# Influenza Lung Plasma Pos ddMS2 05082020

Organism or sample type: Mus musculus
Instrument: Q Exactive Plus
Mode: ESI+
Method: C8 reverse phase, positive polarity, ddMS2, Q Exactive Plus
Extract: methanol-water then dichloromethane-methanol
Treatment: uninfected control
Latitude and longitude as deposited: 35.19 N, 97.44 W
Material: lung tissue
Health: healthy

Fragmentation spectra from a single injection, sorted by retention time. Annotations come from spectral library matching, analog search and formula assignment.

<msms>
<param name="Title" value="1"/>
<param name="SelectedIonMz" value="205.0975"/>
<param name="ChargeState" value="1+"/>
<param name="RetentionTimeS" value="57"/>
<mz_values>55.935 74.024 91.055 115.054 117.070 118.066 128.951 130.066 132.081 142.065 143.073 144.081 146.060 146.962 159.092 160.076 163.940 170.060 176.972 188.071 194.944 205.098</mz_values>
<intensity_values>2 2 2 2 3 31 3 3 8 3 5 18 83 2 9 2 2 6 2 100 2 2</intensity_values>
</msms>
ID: Neutral formula C11H12N2O2 ([M+H]+); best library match Tryptophan, SMILES NC(Cc1c[nH]c2ccccc12)C(=O)O. Class: Organoheterocyclic compounds / Indoles and derivatives.
Annotated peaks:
  74.024: C2H4NO2+
  91.055: C7H7+
  115.054: C9H7+
  117.070: C9H9+
  118.066: C8H8N+
  130.066: C9H8N+ indolylmethyl (quinolinium)
  132.081: C9H10N+
  142.065: C10H8N+
  144.081: C10H10N+
  146.060: C9H8NO+
  159.092: C10H11N2+ tryptophan immonium
  160.076: C10H10NO+
  170.060: C11H8NO+
  188.071: C11H10NO2+
  205.098: C11H13N2O2+ precursor

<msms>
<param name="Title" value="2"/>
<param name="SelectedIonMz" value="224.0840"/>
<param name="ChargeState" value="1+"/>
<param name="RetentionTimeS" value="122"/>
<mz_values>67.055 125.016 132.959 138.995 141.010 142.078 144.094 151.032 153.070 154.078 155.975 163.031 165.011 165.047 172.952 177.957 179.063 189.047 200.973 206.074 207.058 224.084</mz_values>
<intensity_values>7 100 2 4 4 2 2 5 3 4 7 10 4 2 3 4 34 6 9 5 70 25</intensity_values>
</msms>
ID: The ion is C12H15ClNO+. Likely class: Benzene and substituted derivatives.
Annotated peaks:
  67.055: C5H7+
  125.016: C7H6Cl+
  141.010: C7H6ClO+
  151.032: C9H8Cl+
  163.031: C10H8Cl+
  165.011: C9H6ClO+
  179.063: C11H12Cl+
  189.047: C12H10Cl+
  206.074: C12H13ClN+
  207.058: C12H12ClO+
  224.084: C12H15ClNO+ precursor

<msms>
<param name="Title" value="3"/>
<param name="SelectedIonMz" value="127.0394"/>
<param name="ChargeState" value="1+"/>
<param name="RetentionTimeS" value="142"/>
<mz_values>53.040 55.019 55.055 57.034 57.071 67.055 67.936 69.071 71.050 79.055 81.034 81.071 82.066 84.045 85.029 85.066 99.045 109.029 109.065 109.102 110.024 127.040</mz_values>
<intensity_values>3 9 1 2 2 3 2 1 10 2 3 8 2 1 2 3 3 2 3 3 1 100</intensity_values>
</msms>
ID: The ion is C6H7O3+. Likely class: Pyrans.
Annotated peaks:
  53.040: C4H5+
  55.019: C3H3O+
  55.055: C4H7+
  57.034: C3H5O+
  71.050: C4H7O+
  81.034: C5H5O+
  85.029: C4H5O2+
  99.045: C5H7O2+
  109.029: C6H5O2+
  127.040: C6H7O3+ precursor
